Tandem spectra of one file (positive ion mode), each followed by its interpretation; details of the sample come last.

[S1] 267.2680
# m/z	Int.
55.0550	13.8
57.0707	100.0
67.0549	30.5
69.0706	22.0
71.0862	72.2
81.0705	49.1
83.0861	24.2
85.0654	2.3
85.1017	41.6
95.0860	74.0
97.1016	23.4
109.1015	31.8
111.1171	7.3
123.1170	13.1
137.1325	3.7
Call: Ion formula C18H35O+; adduct and structure open. RT 0.1 min.
Annotated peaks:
  123.1170 C9H15+ (C9H20O lost)
  111.1171 C8H15+ (C10H20O lost)
  109.1015 C8H13+ (C10H22O lost)
  97.1016 C7H13+ (C11H22O lost)
  95.0860 C7H11+ (C11H24O lost)
  85.1017 C6H13+ (C12H22O lost)
  83.0861 C6H11+ (C12H24O lost)
  81.0705 C6H9+ (C12H26O lost)
  71.0862 C5H11+ (C13H24O lost)
  69.0706 C5H9+ (C13H26O lost)
  67.0549 C5H7+
  57.0707 C4H9+
  55.0550 C4H7+

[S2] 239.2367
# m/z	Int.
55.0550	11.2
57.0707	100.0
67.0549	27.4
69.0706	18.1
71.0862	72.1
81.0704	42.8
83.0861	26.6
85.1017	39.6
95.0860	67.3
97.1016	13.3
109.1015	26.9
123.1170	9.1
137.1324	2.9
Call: Ion formula C16H31O+; adduct and structure open. RT 0.1 min.
Annotated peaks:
  123.1170 C9H15+ (C7H16O lost)
  109.1015 C8H13+ (C8H18O lost)
  97.1016 C7H13+ (C9H18O lost)
  95.0860 C7H11+ (C9H20O lost)
  85.1017 C6H13+ (C10H18O lost)
  83.0861 C6H11+ (C10H20O lost)
  81.0704 C6H9+ (C10H22O lost)
  71.0862 C5H11+ (C11H20O lost)
  69.0706 C5H9+ (C11H22O lost)
  67.0549 C5H7+ (C11H24O lost)
  57.0707 C4H9+ (C12H22O lost)
  55.0550 C4H7+ (C12H24O lost)

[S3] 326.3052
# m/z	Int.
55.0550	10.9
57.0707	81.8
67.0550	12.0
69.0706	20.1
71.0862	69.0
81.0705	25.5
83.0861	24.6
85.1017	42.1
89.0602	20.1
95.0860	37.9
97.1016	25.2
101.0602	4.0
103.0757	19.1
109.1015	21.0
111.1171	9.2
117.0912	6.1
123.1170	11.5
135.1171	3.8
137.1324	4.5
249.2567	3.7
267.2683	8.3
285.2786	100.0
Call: Ion formula C20H40NO2+; adduct and structure open. RT 0.1 min.
Annotated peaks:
  285.2786 C18H37O2+ (C2H3N lost)
  267.2683 C18H35O+ (C2H5NO lost)
  137.1324 C10H17+ (C10H23NO2 lost)
  123.1170 C9H15+
  117.0912 C6H13O2+
  111.1171 C8H15+
  109.1015 C8H13+
  103.0757 C5H11O2+
  101.0602 C5H9O2+
  97.1016 C7H13+
  95.0860 C7H11+
  85.1017 C6H13+
  83.0861 C6H11+
  81.0705 C6H9+
  71.0862 C5H11+
  69.0706 C5H9+
  67.0550 C5H7+
  57.0707 C4H9+
  55.0550 C4H7+

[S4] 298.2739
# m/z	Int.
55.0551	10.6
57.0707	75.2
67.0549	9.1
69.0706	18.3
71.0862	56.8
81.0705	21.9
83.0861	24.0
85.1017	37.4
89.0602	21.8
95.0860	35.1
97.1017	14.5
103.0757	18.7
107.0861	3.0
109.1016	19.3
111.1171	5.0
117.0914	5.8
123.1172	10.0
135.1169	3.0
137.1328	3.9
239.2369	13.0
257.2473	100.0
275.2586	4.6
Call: Ion formula C18H36NO2+; adduct and structure open. RT 0.2 min.
Annotated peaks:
  257.2473 C16H33O2+ (C2H3N lost)
  239.2369 C16H31O+ (C2H5NO lost)
  123.1172 C9H15+ (C9H21NO2 lost)
  117.0914 C6H13O2+ (C12H23N lost)
  111.1171 C8H15+ (C10H21NO2 lost)
  109.1016 C8H13+ (C10H23NO2 lost)
  103.0757 C5H11O2+ (C13H25N lost)
  97.1017 C7H13+
  95.0860 C7H11+
  85.1017 C6H13+
  83.0861 C6H11+
  81.0705 C6H9+
  71.0862 C5H11+
  69.0706 C5H9+
  67.0549 C5H7+
  57.0707 C4H9+
  55.0551 C4H7+

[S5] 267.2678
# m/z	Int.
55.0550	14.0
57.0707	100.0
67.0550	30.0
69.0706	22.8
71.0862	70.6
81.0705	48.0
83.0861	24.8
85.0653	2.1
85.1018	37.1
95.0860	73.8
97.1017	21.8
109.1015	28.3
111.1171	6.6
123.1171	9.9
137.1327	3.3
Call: Ion formula C18H35O+; adduct and structure open. RT 0.7 min.
Annotated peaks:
  123.1171 C9H15+ (C9H20O lost)
  111.1171 C8H15+ (C10H20O lost)
  109.1015 C8H13+ (C10H22O lost)
  97.1017 C7H13+ (C11H22O lost)
  95.0860 C7H11+ (C11H24O lost)
  85.1018 C6H13+ (C12H22O lost)
  83.0861 C6H11+ (C12H24O lost)
  81.0705 C6H9+ (C12H26O lost)
  71.0862 C5H11+ (C13H24O lost)
  69.0706 C5H9+ (C13H26O lost)
  67.0550 C5H7+
  57.0707 C4H9+
  55.0550 C4H7+

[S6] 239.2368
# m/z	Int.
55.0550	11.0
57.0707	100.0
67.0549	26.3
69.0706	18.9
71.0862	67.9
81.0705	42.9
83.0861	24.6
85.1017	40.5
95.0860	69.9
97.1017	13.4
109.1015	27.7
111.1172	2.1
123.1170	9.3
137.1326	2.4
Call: Ion formula C16H31O+; adduct and structure open. Class: Fatty Acyls. RT 0.7 min.
Annotated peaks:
  123.1170 C9H15+ (C7H16O lost)
  109.1015 C8H13+ (C8H18O lost)
  97.1017 C7H13+ (C9H18O lost)
  95.0860 C7H11+ (C9H20O lost)
  85.1017 C6H13+ (C10H18O lost)
  83.0861 C6H11+ (C10H20O lost)
  81.0705 C6H9+ (C10H22O lost)
  71.0862 C5H11+ (C11H20O lost)
  69.0706 C5H9+ (C11H22O lost)
  67.0549 C5H7+ (C11H24O lost)
  57.0707 C4H9+ (C12H22O lost)
  55.0550 C4H7+ (C12H24O lost)

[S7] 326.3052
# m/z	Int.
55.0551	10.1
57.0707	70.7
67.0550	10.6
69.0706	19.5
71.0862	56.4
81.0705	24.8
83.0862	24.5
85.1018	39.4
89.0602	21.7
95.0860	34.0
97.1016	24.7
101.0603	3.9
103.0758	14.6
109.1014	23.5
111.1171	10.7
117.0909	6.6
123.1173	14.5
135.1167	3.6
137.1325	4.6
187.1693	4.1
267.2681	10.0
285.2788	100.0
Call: Ion formula C20H40NO2+; adduct and structure open. RT 0.7 min.
Annotated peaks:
  285.2788 C18H37O2+ (C2H3N lost)
  267.2681 C18H35O+ (C2H5NO lost)
  187.1693 C11H23O2+ (C9H17N lost)
  137.1325 C10H17+ (C10H23NO2 lost)
  123.1173 C9H15+
  117.0909 C6H13O2+
  111.1171 C8H15+
  109.1014 C8H13+
  103.0758 C5H11O2+
  97.1016 C7H13+
  95.0860 C7H11+
  85.1018 C6H13+
  83.0862 C6H11+
  81.0705 C6H9+
  71.0862 C5H11+
  69.0706 C5H9+
  67.0550 C5H7+
  57.0707 C4H9+
  55.0551 C4H7+

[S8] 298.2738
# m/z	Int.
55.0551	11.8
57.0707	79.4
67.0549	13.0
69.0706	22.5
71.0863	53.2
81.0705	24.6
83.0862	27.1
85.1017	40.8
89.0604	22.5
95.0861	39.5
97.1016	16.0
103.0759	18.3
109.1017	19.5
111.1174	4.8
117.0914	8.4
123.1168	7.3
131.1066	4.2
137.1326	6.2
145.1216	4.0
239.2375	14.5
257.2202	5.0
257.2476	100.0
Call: Ion formula C18H36NO2+; adduct and structure open. RT 0.7 min.
Annotated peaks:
  257.2476 C16H33O2+ (C2H3N lost)
  239.2375 C16H31O+ (C2H5NO lost)
  137.1326 C10H17+ (C8H19NO2 lost)
  131.1066 C7H15O2+ (C11H21N lost)
  123.1168 C9H15+ (C9H21NO2 lost)
  117.0914 C6H13O2+ (C12H23N lost)
  111.1174 C8H15+ (C10H21NO2 lost)
  109.1017 C8H13+ (C10H23NO2 lost)
  103.0759 C5H11O2+ (C13H25N lost)
  97.1016 C7H13+
  95.0861 C7H11+
  85.1017 C6H13+
  83.0862 C6H11+
  81.0705 C6H9+
  71.0863 C5H11+
  69.0706 C5H9+
  67.0549 C5H7+
  57.0707 C4H9+
  55.0551 C4H7+

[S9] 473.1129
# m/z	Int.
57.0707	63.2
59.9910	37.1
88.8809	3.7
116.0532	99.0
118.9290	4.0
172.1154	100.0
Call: No confident match or formula. RT 0.8 min.

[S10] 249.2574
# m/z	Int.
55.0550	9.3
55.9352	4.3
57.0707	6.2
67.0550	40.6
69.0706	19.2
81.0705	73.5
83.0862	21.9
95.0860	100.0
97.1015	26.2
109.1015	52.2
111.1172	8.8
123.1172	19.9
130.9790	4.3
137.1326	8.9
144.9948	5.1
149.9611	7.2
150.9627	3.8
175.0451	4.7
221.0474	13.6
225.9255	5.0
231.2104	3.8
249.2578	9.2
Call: Ion formula C18H33+; adduct and structure open. RT 1.0 min.
Annotated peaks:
  249.2578 precursor
  137.1326 C10H17+ (C8H16 lost)
  123.1172 C9H15+ (C9H18 lost)
  111.1172 C8H15+ (C10H18 lost)
  109.1015 C8H13+ (C10H20 lost)
  97.1015 C7H13+ (C11H20 lost)
  95.0860 C7H11+ (C11H22 lost)
  83.0862 C6H11+ (C12H22 lost)
  81.0705 C6H9+ (C12H24 lost)
  69.0706 C5H9+ (C13H24 lost)
  67.0550 C5H7+ (C13H26 lost)
  57.0707 C4H9+ (C14H24 lost)
  55.0550 C4H7+ (C14H26 lost)

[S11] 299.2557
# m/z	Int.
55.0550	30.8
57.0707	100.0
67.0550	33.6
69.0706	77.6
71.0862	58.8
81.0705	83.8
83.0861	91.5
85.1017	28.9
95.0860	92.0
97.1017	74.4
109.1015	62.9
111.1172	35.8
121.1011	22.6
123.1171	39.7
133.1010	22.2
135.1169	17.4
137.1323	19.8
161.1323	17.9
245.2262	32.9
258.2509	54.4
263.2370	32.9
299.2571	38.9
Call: Ion formula C18H35O3+; adduct and structure open. RT 1.2 min.
Annotated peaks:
  299.2571 precursor
  263.2370 C18H31O+ (2 H2O lost)
  245.2262 C18H29+ (3 H2O lost)
  161.1323 C12H17+ (C6H18O3 lost)
  137.1323 C10H17+ (C8H18O3 lost)
  135.1169 C10H15+ (C8H20O3 lost)
  133.1010 C10H13+ (C8H22O3 lost)
  123.1171 C9H15+ (C9H20O3 lost)
  121.1011 C9H13+ (C9H22O3 lost)
  111.1172 C8H15+ (C10H20O3 lost)
  109.1015 C8H13+ (C10H22O3 lost)
  97.1017 C7H13+
  95.0860 C7H11+
  85.1017 C6H13+
  83.0861 C6H11+
  81.0705 C6H9+
  71.0862 C5H11+
  69.0706 C5H9+
  67.0550 C5H7+
  57.0707 C4H9+
  55.0550 C4H7+

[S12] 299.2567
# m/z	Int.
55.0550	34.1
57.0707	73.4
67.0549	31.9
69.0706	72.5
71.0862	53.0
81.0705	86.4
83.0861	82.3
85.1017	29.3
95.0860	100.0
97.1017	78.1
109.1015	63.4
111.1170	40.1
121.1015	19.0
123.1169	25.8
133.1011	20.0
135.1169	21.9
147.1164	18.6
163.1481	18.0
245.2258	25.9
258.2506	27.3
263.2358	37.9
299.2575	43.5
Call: Ion formula C18H35O3+; adduct and structure open. RT 1.9 min.
Annotated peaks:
  299.2575 precursor
  163.1481 C12H19+ (C6H16O3 lost)
  135.1169 C10H15+ (C8H20O3 lost)
  133.1011 C10H13+ (C8H22O3 lost)
  123.1169 C9H15+ (C9H20O3 lost)
  121.1015 C9H13+ (C9H22O3 lost)
  111.1170 C8H15+ (C10H20O3 lost)
  109.1015 C8H13+ (C10H22O3 lost)
  97.1017 C7H13+
  95.0860 C7H11+
  85.1017 C6H13+
  83.0861 C6H11+
  81.0705 C6H9+
  71.0862 C5H11+
  69.0706 C5H9+
  67.0549 C5H7+
  57.0707 C4H9+
  55.0550 C4H7+

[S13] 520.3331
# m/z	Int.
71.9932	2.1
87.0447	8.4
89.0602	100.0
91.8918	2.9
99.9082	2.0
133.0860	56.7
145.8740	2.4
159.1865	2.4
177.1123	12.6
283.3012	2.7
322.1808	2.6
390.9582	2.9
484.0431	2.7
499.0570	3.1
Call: Best structure, with high confidence: undecaethylene glycol, OCCOCCOCCOCCOCCOCCOCCOCCOCCOCCOCCO (C22H46O12, [M+NH4]+). RT 4.7 min.
Possible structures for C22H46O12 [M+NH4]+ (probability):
  undecaethylene glycol, OCCOCCOCCOCCOCCOCCOCCOCCOCCOCCOCCO, p=94%
  other, p=6%
Annotated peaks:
  177.1123 C8H17O4+
  133.0860 C6H13O3+
  89.0602 C4H9O2+
  87.0447 C4H7O2+

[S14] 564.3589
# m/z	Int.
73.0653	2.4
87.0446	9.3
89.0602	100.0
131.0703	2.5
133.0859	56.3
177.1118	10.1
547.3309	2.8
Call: C24H50O13, [M+NH4]+: dodecaethylene glycol or an isomer (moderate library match). OCCOCCOCCOCCOCCOCCOCCOCCOCCOCCOCCOCCO. RT 5.1 min.
Annotated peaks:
  177.1118 C8H17O4+
  133.0859 C6H13O3+
  131.0703 C6H11O3+
  89.0602 C4H9O2+
  87.0446 C4H7O2+
  73.0653 C4H9O+

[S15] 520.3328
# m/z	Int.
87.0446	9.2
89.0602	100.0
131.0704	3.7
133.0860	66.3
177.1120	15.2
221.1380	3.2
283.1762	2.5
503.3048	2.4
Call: Level 2: undecaethylene glycol | C22H46O12 | [M+NH4]+ | OCCOCCOCCOCCOCCOCCOCCOCCOCCOCCOCCO. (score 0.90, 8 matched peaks). RT 5.2 min.
Annotated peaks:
  221.1380 C10H21O5+
  177.1120 C8H17O4+
  133.0860 C6H13O3+
  131.0704 C6H11O3+
  89.0602 C4H9O2+
  87.0446 C4H7O2+

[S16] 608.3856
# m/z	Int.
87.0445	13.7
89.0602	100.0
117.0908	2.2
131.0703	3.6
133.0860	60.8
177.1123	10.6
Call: Tentative: HO-PEG13-OH (C26H54O14, [M+NH4]+), C(O)COCCOCCOCCOCCOCCOCCOCCOCCOCCOCCOCCOCCO, or a close isomer. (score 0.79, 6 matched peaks). RT 5.4 min.
Annotated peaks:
  177.1123 C8H17O4+
  133.0860 C6H13O3+
  117.0908 C6H13O2+
  89.0602 C4H9O2+
  87.0445 C4H7O2+

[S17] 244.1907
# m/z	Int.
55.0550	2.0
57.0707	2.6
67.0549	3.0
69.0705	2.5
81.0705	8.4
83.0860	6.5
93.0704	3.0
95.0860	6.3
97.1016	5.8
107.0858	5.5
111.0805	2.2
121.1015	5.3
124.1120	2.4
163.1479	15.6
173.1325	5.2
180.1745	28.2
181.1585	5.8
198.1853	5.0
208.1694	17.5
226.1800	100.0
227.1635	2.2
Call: C13H26NO3+; most likely C13H25NO3 as [M+H]+. No structure assigned. RT 8.2 min.
Possible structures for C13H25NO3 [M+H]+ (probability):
  13-amino-13-oxotridecanoic acid, NC(=O)CCCCCCCCCCCC(=O)O (in silico), p=21%
  other, p=79%
Annotated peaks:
  226.1800 C13H24NO2+ (H2O lost)
  208.1694 C13H22NO+ (2 H2O lost)
  198.1853 C12H24NO+ (CH2O2 lost)
  181.1585 C12H21O+ (CH5NO2 lost)
  180.1745 C12H22N+ (CH2O2 + H2O lost)
  173.1325 C13H17+ (H9NO3 lost)
  163.1479 C12H19+ (CH7NO3 lost)
  121.1015 C9H13+ (C4H13NO3 lost)
  107.0858 C8H11+ (C5H15NO3 lost)
  97.1016 C7H13+ (C6H13NO3 lost)
  95.0860 C7H11+ (C6H15NO3 lost)
  83.0860 C6H11+ (C7H15NO3 lost)
  81.0705 C6H9+ (C7H17NO3 lost)

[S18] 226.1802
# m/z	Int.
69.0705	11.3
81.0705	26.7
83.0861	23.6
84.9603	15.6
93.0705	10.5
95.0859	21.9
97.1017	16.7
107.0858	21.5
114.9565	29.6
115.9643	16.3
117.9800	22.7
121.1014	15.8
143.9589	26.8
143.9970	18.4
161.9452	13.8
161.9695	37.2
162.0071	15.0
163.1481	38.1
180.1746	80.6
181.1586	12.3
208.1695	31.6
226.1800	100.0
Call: Ion formula C13H24NO2+; adduct and structure open. RT 8.2 min.
Annotated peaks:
  226.1800 precursor
  208.1695 C13H22NO+ (H2O lost)
  181.1586 C12H21O+ (CH3NO lost)
  180.1746 C12H22N+ (CH2O2 lost)
  163.1481 C12H19+ (CH5NO2 lost)
  121.1014 C9H13+ (C4H11NO2 lost)
  107.0858 C8H11+ (C5H13NO2 lost)
  97.1017 C7H13+ (C6H11NO2 lost)
  95.0859 C7H11+ (C6H13NO2 lost)
  93.0705 C7H9+ (C6H15NO2 lost)
  83.0861 C6H11+ (C7H13NO2 lost)
  81.0705 C6H9+ (C7H15NO2 lost)
  69.0705 C5H9+ (C8H15NO2 lost)

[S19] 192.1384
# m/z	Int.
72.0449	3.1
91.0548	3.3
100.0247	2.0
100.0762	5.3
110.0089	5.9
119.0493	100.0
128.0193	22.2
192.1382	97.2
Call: Ion formula C12H18NO+; adduct and structure open. RT 8.3 min.
Annotated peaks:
  192.1382 precursor
  119.0493 C8H7O+ (C4H11N lost)
  100.0762 C5H10NO+ (C7H8 lost)

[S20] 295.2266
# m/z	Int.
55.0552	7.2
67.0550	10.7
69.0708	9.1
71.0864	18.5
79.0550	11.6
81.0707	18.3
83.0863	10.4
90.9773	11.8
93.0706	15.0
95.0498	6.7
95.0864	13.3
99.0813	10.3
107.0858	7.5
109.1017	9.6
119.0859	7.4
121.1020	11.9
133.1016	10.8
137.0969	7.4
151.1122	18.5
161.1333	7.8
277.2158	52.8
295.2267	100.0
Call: Ion formula C18H31O3+; adduct and structure open. RT 8.8 min.
Annotated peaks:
  295.2267 precursor
  277.2158 C18H29O2+ (H2O lost)
  161.1333 C12H17+ (C6H14O3 lost)
  151.1122 C10H15O+ (C8H16O2 lost)
  137.0969 C9H13O+ (C9H18O2 lost)
  133.1016 C10H13+ (C8H18O3 lost)
  121.1020 C9H13+ (C9H18O3 lost)
  119.0859 C9H11+ (C9H20O3 lost)
  109.1017 C8H13+ (C10H18O3 lost)
  107.0858 C8H11+ (C10H20O3 lost)
  99.0813 C6H11O+ (C12H20O2 lost)
  95.0864 C7H11+
  95.0498 C6H7O+
  93.0706 C7H9+
  83.0863 C6H11+
  81.0707 C6H9+
  79.0550 C6H7+
  71.0864 C5H11+
  69.0708 C5H9+
  67.0550 C5H7+
  55.0552 C4H7+

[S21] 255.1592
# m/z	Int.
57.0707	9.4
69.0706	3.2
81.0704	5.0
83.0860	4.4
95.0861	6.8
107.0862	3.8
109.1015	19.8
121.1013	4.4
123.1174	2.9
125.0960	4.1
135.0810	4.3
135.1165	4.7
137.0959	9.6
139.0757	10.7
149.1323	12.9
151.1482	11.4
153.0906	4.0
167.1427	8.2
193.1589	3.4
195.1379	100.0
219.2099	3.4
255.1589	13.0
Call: C14H23O4+; most likely C14H22O4 as [M+H]+. No structure assigned. RT 9.0 min.
Annotated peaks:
  255.1589 precursor
  195.1379 C12H19O2+ (C2H4O2 lost)
  167.1427 C11H19O+ (C3H4O3 lost)
  151.1482 C11H19+ (C3H4O4 lost)
  149.1323 C11H17+ (C3H6O4 lost)
  139.0757 C8H11O2+ (C6H12O2 lost)
  137.0959 C9H13O+ (C5H10O3 lost)
  135.1165 C10H15+ (C4H8O4 lost)
  135.0810 C9H11O+ (C5H12O3 lost)
  125.0960 C8H13O+ (C6H10O3 lost)
  121.1013 C9H13+ (C5H10O4 lost)
  109.1015 C8H13+ (C6H10O4 lost)
  95.0861 C7H11+ (C7H12O4 lost)
  83.0860 C6H11+ (C8H12O4 lost)
  81.0704 C6H9+ (C8H14O4 lost)
  57.0707 C4H9+ (C10H14O4 lost)

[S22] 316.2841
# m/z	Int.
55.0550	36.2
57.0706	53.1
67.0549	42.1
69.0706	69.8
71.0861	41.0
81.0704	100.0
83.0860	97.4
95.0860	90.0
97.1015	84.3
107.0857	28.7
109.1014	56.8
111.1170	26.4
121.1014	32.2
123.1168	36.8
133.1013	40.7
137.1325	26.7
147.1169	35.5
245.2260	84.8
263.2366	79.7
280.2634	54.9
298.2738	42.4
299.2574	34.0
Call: Ion formula C18H38NO3+; adduct and structure open. RT 10.0 min.
Annotated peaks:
  299.2574 C18H35O3+ (NH3 lost)
  298.2738 C18H36NO2+ (H2O lost)
  280.2634 C18H34NO+ (2 H2O lost)
  263.2366 C18H31O+ (2 H2O + NH3 lost)
  245.2260 C18H29+ (H9NO3 lost)
  147.1169 C11H15+ (C7H23NO3 lost)
  137.1325 C10H17+ (C8H21NO3 lost)
  133.1013 C10H13+ (C8H25NO3 lost)
  123.1168 C9H15+ (C9H23NO3 lost)
  121.1014 C9H13+ (C9H25NO3 lost)
  111.1170 C8H15+
  109.1014 C8H13+
  107.0857 C8H11+
  97.1015 C7H13+
  95.0860 C7H11+
  83.0860 C6H11+
  81.0704 C6H9+
  71.0861 C5H11+
  69.0706 C5H9+
  67.0549 C5H7+
  57.0706 C4H9+
  55.0550 C4H7+

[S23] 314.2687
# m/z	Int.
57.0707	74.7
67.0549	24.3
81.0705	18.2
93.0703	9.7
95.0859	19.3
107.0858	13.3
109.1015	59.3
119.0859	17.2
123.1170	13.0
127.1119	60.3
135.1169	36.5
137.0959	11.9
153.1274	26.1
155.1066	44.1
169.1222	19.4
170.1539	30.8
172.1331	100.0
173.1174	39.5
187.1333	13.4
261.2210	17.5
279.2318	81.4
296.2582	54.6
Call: Ion formula C18H36NO3+; adduct and structure open. RT 10.2 min.
Annotated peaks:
  296.2582 C18H34NO2+ (H2O lost)
  279.2318 C18H31O2+ (H2O + NH3 lost)
  261.2210 C18H29O+ (2 H2O + NH3 lost)
  187.1333 C10H19O3+ (C8H17N lost)
  173.1174 C9H17O3+ (C9H19N lost)
  172.1331 C9H18NO2+ (C9H18O lost)
  170.1539 C10H20NO+ (C8H16O2 lost)
  169.1222 C10H17O2+ (C8H19NO lost)
  155.1066 C9H15O2+ (C9H21NO lost)
  153.1274 C10H17O+ (C8H19NO2 lost)
  137.0959 C9H13O+ (C9H23NO2 lost)
  135.1169 C10H15+ (C8H21NO3 lost)
  127.1119 C8H15O+ (C10H21NO2 lost)
  123.1170 C9H15+ (C9H21NO3 lost)
  119.0859 C9H11+ (C9H25NO3 lost)
  109.1015 C8H13+
  107.0858 C8H11+
  95.0859 C7H11+
  93.0703 C7H9+
  81.0705 C6H9+
  67.0549 C5H7+
  57.0707 C4H9+

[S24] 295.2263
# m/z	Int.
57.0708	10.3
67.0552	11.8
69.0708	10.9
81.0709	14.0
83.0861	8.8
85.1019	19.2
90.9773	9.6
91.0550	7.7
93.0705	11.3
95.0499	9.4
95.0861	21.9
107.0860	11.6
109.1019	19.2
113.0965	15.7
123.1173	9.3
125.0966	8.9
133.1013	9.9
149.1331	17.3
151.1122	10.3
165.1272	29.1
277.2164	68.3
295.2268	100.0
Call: Ion formula C18H31O3+; adduct and structure open. RT 10.9 min.
Possible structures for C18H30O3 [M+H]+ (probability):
  8-(5-hexylfuran-2-yl)octanoic acid, CCCCCCc1ccc(CCCCCCCC(=O)O)o1, p=23%
  other, p=77%
Annotated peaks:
  295.2268 precursor
  277.2164 C18H29O2+ (H2O lost)
  165.1272 C11H17O+ (C7H14O2 lost)
  151.1122 C10H15O+ (C8H16O2 lost)
  149.1331 C11H17+ (C7H14O3 lost)
  133.1013 C10H13+ (C8H18O3 lost)
  125.0966 C8H13O+ (C10H18O2 lost)
  123.1173 C9H15+ (C9H16O3 lost)
  113.0965 C7H13O+ (C11H18O2 lost)
  109.1019 C8H13+ (C10H18O3 lost)
  107.0860 C8H11+ (C10H20O3 lost)
  95.0861 C7H11+
  95.0499 C6H7O+
  93.0705 C7H9+
  91.0550 C7H7+
  85.1019 C6H13+
  83.0861 C6H11+
  81.0709 C6H9+
  69.0708 C5H9+
  67.0552 C5H7+
  57.0708 C4H9+

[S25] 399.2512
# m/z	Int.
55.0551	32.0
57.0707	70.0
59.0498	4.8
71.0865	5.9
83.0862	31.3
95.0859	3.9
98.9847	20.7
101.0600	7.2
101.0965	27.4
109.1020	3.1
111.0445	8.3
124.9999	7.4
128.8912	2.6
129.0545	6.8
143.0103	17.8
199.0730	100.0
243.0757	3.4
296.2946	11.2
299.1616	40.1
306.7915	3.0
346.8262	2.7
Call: Best structure, with high confidence: Tri(butoxyethyl)phosphate, CCCCOCCOP(=O)(OCCOCCCC)OCCOCCCC (C18H39O7P, [M+H]+). RT 11.1 min.
Possible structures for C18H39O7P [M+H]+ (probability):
  Tri(butoxyethyl)phosphate, CCCCOCCOP(=O)(OCCOCCCC)OCCOCCCC, p=96%
  other, p=4%
Annotated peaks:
  299.1616 C12H28O6P+ (C6H12O lost)
  199.0730 C6H16O5P+
  143.0103 C2H8O5P+
  129.0545 C6H9O3+
  124.9999 C2H6O4P+
  111.0445 C6H7O2+
  101.0965 C6H13O+
  101.0600 C5H9O2+
  98.9847 H4O4P+
  83.0862 C6H11+
  71.0865 C5H11+
  59.0498 C3H7O+
  57.0707 C4H9+
  55.0551 C4H7+

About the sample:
Acquired on: Q Exactive
Study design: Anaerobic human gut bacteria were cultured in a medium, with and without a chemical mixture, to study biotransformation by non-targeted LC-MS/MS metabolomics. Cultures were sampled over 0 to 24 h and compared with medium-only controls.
Run type: blank
Method: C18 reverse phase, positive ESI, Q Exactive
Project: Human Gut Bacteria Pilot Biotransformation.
Tags: biotransformation, hamburger
